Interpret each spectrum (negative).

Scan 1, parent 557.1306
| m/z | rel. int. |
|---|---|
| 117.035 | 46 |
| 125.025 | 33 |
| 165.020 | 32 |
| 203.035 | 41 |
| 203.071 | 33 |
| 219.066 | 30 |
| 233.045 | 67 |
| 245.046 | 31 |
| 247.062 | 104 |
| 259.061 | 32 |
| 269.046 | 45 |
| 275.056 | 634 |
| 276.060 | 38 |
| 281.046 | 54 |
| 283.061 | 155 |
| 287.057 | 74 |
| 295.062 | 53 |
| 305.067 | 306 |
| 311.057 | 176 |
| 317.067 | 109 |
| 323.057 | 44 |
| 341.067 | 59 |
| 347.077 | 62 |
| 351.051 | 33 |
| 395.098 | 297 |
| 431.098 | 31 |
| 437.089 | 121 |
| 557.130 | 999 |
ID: Likely formula C27H26O13 ([M-H]-, ion C27H25O13-). Estimated probability 0.99. Collision energy 27.5.

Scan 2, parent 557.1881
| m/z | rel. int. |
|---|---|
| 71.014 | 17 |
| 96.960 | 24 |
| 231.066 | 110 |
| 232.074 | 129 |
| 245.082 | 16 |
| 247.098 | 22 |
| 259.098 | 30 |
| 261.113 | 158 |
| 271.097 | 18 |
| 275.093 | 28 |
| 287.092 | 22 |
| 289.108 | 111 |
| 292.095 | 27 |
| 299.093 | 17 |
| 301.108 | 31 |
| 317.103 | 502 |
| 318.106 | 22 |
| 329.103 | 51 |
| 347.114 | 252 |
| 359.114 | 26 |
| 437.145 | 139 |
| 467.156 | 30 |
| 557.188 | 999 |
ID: Ion formula C25H33O14-; adduct and structure open. Estimated probability 1.00. Collision energy 27.5.

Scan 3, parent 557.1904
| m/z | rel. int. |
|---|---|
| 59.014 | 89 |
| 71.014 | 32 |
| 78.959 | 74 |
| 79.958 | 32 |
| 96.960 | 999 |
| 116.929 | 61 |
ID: Unassigned. Collision energy 27.5.

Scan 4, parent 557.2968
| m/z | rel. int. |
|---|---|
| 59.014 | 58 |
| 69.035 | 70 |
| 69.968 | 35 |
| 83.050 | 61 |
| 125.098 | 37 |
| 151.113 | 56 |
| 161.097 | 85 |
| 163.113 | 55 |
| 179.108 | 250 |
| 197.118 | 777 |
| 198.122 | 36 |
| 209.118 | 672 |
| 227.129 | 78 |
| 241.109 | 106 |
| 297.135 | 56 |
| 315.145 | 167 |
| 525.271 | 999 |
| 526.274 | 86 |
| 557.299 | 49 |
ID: Likely formula C28H46O11 ([M-H]-, ion C28H45O11-). Estimated probability 0.94. Collision energy 27.5.

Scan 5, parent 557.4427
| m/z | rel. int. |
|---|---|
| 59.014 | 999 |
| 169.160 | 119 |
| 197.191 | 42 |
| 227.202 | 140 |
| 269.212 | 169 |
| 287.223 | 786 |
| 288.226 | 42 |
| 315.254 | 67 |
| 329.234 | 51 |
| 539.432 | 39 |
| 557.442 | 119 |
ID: Likely formula C32H62O7 ([M-H]-, ion C32H61O7-). Class: Fatty Acyls. Estimated probability 0.99. Collision energy 27.5.

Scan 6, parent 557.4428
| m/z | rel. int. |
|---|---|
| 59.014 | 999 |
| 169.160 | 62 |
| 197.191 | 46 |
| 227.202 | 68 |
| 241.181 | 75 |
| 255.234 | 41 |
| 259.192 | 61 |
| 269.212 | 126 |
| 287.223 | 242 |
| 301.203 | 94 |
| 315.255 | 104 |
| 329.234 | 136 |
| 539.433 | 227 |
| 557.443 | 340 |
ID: Likely formula C32H62O7 ([M-H]-, ion C32H61O7-). Estimated probability 0.99. Collision energy 27.5.

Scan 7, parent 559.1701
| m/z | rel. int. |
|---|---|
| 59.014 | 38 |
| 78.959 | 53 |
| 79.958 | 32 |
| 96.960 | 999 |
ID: No annotation. Collision energy 27.5.

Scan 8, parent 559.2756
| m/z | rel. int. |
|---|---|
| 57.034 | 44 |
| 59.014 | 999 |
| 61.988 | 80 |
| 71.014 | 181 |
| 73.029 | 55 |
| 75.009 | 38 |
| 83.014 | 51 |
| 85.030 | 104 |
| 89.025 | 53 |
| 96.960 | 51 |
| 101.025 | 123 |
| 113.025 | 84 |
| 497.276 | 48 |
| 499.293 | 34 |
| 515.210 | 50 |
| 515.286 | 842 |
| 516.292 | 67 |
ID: Likely formula C27H44O12 ([M-H]-, ion C27H43O12-). Estimated probability 0.97. Collision energy 27.5.

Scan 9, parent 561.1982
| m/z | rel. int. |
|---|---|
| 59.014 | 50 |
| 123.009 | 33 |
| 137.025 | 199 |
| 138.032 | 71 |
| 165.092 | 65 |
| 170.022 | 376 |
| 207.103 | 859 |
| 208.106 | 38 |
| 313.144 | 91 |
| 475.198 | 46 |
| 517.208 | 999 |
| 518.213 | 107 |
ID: Ion formula probably C28H33O12-. Estimated probability 0.59. Collision energy 27.5.

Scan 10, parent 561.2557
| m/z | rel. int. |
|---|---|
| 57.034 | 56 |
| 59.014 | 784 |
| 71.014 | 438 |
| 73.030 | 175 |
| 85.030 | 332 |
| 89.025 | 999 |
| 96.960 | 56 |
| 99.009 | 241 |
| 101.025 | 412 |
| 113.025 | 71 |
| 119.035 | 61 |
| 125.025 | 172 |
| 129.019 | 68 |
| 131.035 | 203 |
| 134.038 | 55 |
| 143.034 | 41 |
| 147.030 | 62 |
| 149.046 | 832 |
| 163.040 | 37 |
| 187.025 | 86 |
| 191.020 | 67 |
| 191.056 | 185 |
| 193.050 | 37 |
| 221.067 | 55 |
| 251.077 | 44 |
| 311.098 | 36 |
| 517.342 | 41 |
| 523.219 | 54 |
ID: Ion formula C26H41O13-; adduct and structure open. Estimated probability 0.99. Collision energy 27.5.

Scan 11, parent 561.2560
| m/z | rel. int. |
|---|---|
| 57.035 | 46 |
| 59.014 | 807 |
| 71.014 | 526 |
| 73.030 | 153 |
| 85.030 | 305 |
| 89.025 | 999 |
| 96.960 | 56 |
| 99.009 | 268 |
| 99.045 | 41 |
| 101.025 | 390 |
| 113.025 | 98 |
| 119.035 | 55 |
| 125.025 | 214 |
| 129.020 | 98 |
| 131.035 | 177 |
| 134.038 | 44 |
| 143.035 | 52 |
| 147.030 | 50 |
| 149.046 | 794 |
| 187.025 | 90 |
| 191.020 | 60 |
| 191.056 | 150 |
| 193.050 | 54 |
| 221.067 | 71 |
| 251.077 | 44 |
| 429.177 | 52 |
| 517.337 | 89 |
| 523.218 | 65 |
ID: Ion formula C26H41O13-; adduct and structure open. Estimated probability 0.99. Collision energy 27.5.

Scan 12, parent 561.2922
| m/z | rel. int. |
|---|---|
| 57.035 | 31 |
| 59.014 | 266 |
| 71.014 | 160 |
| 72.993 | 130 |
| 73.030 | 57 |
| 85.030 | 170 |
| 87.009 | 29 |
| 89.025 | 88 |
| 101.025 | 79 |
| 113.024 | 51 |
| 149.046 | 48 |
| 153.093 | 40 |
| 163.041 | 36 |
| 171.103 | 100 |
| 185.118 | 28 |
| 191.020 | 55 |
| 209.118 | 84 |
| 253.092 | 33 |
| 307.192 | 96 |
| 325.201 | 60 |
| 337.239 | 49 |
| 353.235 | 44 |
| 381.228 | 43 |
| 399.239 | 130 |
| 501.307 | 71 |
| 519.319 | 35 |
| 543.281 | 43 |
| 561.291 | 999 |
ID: Ion formula C27H45O12-; adduct and structure open. Estimated probability 0.99. Collision energy 27.5.

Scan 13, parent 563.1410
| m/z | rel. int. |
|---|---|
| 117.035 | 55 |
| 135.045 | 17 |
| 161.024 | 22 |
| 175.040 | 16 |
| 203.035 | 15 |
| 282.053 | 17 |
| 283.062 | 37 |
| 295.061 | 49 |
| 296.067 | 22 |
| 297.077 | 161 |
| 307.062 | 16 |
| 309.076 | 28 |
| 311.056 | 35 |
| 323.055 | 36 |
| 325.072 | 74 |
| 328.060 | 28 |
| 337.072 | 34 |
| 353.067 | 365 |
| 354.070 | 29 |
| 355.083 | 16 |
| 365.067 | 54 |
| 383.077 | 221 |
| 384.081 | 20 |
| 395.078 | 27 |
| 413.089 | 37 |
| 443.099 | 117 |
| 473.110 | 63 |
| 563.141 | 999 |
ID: [M-H]- of C26H28O14: O=c1cc(-c2ccc(O)cc2)oc2c(C3OC(CO)C(O)C(O)C3O)c(O)c(C3OC(CO)C(O)C3O)c(O)c12, or an isomer much like it. Estimated probability 1.00. Collision energy 27.5.
Chance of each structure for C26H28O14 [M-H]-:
14% Schaftoside, O=c1cc(-c2ccc(O)cc2)oc2c(C3OCC(O)C(O)C3O)c(O)c(C3OC(CO)C(O)C(O)C3O)c(O)c12
11% Isoschaftoside, O=c1cc(-c2ccc(O)cc2)oc2c(C3OC(CO)C(O)C(O)C3O)c(O)c(C3OCC(O)C(O)C3O)c(O)c12
5% Apigenin 6-C-glucoside 8-C-arabinoside, O=c1cc(-c2ccc(O)cc2)oc2c(C3OC(CO)C(O)C3O)c(O)c(C3OC(CO)C(O)C(O)C3O)c(O)c12
3% O=c1cc(-c2ccc(O)cc2)oc2c(C3OC(CO)C(O)C(O)C3O)c(O)c(C3OC(CO)C(O)C3O)c(O)c12
67% other

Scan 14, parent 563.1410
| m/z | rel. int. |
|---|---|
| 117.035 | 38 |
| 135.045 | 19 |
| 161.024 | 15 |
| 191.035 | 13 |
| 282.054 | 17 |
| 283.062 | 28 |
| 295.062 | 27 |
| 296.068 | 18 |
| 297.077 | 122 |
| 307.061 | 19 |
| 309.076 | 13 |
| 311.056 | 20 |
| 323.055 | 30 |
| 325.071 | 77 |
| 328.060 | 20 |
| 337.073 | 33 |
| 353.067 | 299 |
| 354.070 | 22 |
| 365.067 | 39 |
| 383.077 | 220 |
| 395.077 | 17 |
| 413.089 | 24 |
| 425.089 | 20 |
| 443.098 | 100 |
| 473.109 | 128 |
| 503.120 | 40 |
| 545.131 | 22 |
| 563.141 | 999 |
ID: Ion formula C26H27O14-; adduct and structure open. Estimated probability 1.00. Collision energy 27.5.

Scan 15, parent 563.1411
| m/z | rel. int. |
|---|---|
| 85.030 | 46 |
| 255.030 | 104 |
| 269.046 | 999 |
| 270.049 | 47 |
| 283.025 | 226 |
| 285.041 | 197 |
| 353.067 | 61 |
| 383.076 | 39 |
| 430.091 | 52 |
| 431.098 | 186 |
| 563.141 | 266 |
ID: Likely formula C26H28O14 ([M-H]-, ion C26H27O14-). Estimated probability 1.00. Collision energy 27.5.
Chance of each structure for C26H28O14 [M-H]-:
30% Apiin, O=c1cc(-c2ccc(O)cc2)oc2cc(OC3OC(CO)C(O)C(O)C3OC3OCC(O)(CO)C3O)cc(O)c12
70% other

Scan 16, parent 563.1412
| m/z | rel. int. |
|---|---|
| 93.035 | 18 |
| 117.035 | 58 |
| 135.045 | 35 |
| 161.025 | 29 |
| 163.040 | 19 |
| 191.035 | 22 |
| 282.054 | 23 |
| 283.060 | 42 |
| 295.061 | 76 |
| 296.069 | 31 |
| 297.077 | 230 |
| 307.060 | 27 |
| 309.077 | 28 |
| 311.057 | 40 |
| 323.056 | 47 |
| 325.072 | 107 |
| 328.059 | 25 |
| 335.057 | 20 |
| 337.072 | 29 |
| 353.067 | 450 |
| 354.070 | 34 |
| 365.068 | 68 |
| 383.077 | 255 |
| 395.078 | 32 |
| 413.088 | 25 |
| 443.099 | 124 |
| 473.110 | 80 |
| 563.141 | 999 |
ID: [M-H]- of C26H28O14: O=c1cc(-c2ccc(O)cc2)oc2c(C3OC(CO)C(O)C(O)C3O)c(O)c(C3OC(CO)C(O)C3O)c(O)c12, or an isomer much like it. Estimated probability 1.00. Collision energy 27.5.
Chance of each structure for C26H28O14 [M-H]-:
14% Schaftoside, O=c1cc(-c2ccc(O)cc2)oc2c(C3OCC(O)C(O)C3O)c(O)c(C3OC(CO)C(O)C(O)C3O)c(O)c12
11% Isoschaftoside, O=c1cc(-c2ccc(O)cc2)oc2c(C3OC(CO)C(O)C(O)C3O)c(O)c(C3OCC(O)C(O)C3O)c(O)c12
5% Apigenin 6-C-glucoside 8-C-arabinoside, O=c1cc(-c2ccc(O)cc2)oc2c(C3OC(CO)C(O)C3O)c(O)c(C3OC(CO)C(O)C(O)C3O)c(O)c12
3% O=c1cc(-c2ccc(O)cc2)oc2c(C3OC(CO)C(O)C(O)C3O)c(O)c(C3OC(CO)C(O)C3O)c(O)c12
67% other

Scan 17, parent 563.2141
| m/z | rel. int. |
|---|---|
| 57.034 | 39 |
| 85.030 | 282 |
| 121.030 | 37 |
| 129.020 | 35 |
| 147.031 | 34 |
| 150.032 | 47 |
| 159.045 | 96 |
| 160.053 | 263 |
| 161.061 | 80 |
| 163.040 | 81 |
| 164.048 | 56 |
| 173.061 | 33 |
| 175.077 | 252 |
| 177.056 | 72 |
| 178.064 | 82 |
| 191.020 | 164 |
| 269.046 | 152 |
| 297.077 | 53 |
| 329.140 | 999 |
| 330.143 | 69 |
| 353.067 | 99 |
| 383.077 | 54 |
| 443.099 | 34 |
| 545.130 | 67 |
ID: Likely formula C28H36O12 ([M-H]-, ion C28H35O12-). Estimated probability 0.94. Collision energy 27.5.
Chance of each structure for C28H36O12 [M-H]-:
19% COc1cc(CC2COC(c3ccc(OC4OC(COC(C)=O)C(O)C(O)C4O)c(OC)c3)C2CO)ccc1O
81% other

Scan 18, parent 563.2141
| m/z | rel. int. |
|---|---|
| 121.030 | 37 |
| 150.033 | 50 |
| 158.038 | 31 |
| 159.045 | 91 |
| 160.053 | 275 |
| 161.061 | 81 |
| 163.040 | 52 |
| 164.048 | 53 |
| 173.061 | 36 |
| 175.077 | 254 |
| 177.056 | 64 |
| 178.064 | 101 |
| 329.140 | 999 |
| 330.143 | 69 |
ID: Likely formula C28H36O12 ([M-H]-, ion C28H35O12-). Estimated probability 0.98. Collision energy 27.5.
Chance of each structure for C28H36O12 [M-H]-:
19% COc1cc(CC2COC(c3ccc(OC4OC(COC(C)=O)C(O)C(O)C4O)c(OC)c3)C2CO)ccc1O
81% other

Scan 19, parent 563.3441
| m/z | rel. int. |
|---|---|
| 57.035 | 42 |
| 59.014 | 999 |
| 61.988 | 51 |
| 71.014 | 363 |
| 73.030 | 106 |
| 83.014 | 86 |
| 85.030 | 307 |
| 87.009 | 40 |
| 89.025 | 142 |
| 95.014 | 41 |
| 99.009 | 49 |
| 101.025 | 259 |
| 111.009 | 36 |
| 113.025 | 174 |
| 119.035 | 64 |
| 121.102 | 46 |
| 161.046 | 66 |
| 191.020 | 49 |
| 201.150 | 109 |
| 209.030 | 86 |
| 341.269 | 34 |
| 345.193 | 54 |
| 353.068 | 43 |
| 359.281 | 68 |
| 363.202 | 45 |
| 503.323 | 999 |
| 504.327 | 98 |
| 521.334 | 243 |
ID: Ion formula C28H51O11-; adduct and structure open. Estimated probability 0.98. Collision energy 27.5.

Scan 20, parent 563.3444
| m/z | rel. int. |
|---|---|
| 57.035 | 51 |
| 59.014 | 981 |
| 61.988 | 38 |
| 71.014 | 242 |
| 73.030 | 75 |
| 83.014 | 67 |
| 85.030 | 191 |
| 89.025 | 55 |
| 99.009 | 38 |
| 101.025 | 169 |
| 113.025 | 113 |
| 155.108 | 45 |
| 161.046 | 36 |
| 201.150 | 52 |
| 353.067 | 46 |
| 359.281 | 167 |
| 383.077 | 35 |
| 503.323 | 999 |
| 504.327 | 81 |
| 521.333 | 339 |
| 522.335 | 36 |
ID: Ion formula C28H51O11-; adduct and structure open. Estimated probability 0.98. Collision energy 27.5.

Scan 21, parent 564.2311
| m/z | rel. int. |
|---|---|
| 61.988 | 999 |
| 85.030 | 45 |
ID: No confident match or formula. Collision energy 27.5.

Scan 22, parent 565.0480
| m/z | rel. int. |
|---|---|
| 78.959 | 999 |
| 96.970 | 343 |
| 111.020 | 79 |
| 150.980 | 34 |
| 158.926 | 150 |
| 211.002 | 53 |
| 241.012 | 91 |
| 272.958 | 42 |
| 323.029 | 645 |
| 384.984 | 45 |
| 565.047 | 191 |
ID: [M-H]- of Uridine diphosphate glucose (C15H24N2O17P2); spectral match. O=c1ccn(C2OC(COP(=O)(O)OP(=O)(O)OC3OC(CO)C(O)C(O)C3O)C(O)C2O)c(=O)[nH]1 Regioisomers cannot be ruled out by MS2. Collision energy 27.5.

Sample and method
Study organism: Rhynchosia volubilis
Mass spectrometer: Q Exactive
Data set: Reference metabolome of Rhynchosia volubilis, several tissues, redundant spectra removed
